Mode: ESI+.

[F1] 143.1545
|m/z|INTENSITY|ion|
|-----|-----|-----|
|55.055|5.4|C4H7+ loss of C4H12N2|
|62.929|10.8||
|70.013|5.4||
|70.065|4.1|C4H8N+ loss of C4H11N|
|72.081|51.1|C4H10N+ loss of C4H9N|
|79.018|26.9||
|84.960|19.3||
|85.065|4.2||
|85.076|5.3|C4H9N2+ loss of C4H10|
|86.097|7.1|C5H12N+ loss of C3H7N|
|88.023|11.0||
|98.060|5.7||
|98.097|48.4|C6H12N+ loss of C2H7N|
|99.044|9.4||
|100.112|100.0|C6H14N+ loss of C2H5N|
|101.071|7.4||
|101.116|6.4||
|102.970|4.1||
|103.956|16.9||
|114.115|47.2||
|116.972|4.7||
|120.024|4.8||
|121.966|62.2||
|143.155|10.6|C8H19N2+ (precursor)|
Call: The ion is C8H19N2+. It comes off at 4.9 min.

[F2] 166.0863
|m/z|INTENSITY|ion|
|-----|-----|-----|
|120.081|100.0|C8H10N+ phenylalanine immonium|
|121.084|9.2||
|124.087|33.4||
|125.082|5.8||
Call: Phenylalanine, NC(Cc1ccccc1)C(=O)O; C9H11NO2, [M+H]+. No standard was run. It comes off at 6.8 min.
Ranked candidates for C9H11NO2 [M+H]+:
Phenylalanine, NC(Cc1ccccc1)C(=O)O, p=90%
not listed, p=10%

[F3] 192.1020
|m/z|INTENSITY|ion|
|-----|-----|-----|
|54.985|5.0||
|58.066|11.2|C3H8N+|
|59.050|8.7|C3H7O+|
|91.889|21.6||
|95.085|7.0|C7H11+ loss of C4H3NO2|
|100.076|7.2|C5H10NO+ loss of C6H4O|
|102.994|6.0||
|105.070|11.1|C8H9+ loss of C3H5NO2|
|110.071|8.7||
|112.005|6.1||
|119.049|36.8|C8H7O+ loss of C3H7NO|
|120.081|25.5|C8H10N+ loss of C3H4O2|
|124.087|8.1||
|128.019|7.6||
|133.065|14.6|C9H9O+ loss of C2H5NO|
|135.044|24.7|C8H7O2+ loss of C3H7N|
|135.117|60.5||
|146.097|100.0|C10H12N+ loss of CH2O2|
|147.100|15.7||
|151.098|7.5||
|152.106|9.8||
|192.103|13.5|C11H14NO2+ (precursor)|
Call: The ion is C11H14NO2+. It comes off at 6.9 min.

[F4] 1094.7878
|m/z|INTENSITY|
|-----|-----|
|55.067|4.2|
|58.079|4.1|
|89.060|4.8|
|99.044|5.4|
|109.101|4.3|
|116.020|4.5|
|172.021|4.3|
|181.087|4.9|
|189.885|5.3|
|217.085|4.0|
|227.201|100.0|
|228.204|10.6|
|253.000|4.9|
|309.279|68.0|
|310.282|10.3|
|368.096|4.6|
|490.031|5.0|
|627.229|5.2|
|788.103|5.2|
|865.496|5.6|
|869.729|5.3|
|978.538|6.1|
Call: No annotation. It comes off at 7.7 min.

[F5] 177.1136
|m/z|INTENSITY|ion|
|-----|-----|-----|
|54.034|7.0|C3H4N+|
|67.042|4.9||
|68.050|10.8|C4H6N+|
|81.045|8.7|C4H5N2+ loss of C5H8N2|
|82.053|20.3||
|83.060|5.0|C4H7N2+ loss of C5H6N2|
|86.024|4.5||
|93.045|5.5|C5H5N2+ loss of C4H8N2|
|94.053|20.4|C5H6N2+•|
|95.060|28.3|C5H7N2+ loss of C4H6N2|
|96.056|4.7||
|97.076|11.9|C5H9N2+ loss of C4H4N2|
|108.068|7.5||
|110.071|5.8|C5H8N3+ loss of C4H5N|
|120.056|7.5|C6H6N3+ loss of C3H7N|
|122.071|13.7|C6H8N3+ loss of C3H5N|
|124.087|4.4|C6H10N3+ loss of C3H3N|
|132.081|7.0||
|134.072|53.7|C7H8N3+ loss of C2H5N|
|135.079|100.0|C7H9N3+•|
|136.075|5.0||
|136.083|14.9||
|136.087|28.3|C7H10N3+ loss of C2H3N|
|137.082|37.9|C6H9N4+ loss of C3H4|
|153.090|6.3||
|161.082|15.2|C8H9N4+ loss of CH4|
|175.098|8.7||
|177.115|22.1|C9H13N4+ (precursor)|
Call: The ion is C9H13N4+. Another ion of the same compound would help confirm this. It comes off at 7.9 min.

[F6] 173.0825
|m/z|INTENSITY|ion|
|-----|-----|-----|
|65.026|24.2|C4H3N+•|
|91.029|8.3|C5H3N2+ loss of C4H6N2|
|92.037|100.0|C5H4N2+•|
|93.045|4.9|C5H5N2+ loss of C4H4N2|
|106.053|12.7|C6H6N2+•|
|111.055|12.1||
|132.056|16.4|C7H6N3+ loss of C2H3N|
|133.064|77.1|C7H7N3+•|
|134.071|11.4|C7H8N3+ loss of C2HN|
|147.079|15.1|C8H9N3+•|
|173.082|18.0|C9H9N4+ (precursor)|
Call: The ion is C9H9N4+. May be an in-source fragment. It comes off at 8.1 min.

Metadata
Mass spectrometer: Q Exactive
Study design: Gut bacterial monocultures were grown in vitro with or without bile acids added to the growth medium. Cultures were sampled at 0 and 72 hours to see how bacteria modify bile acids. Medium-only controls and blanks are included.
Run type: blank
Study: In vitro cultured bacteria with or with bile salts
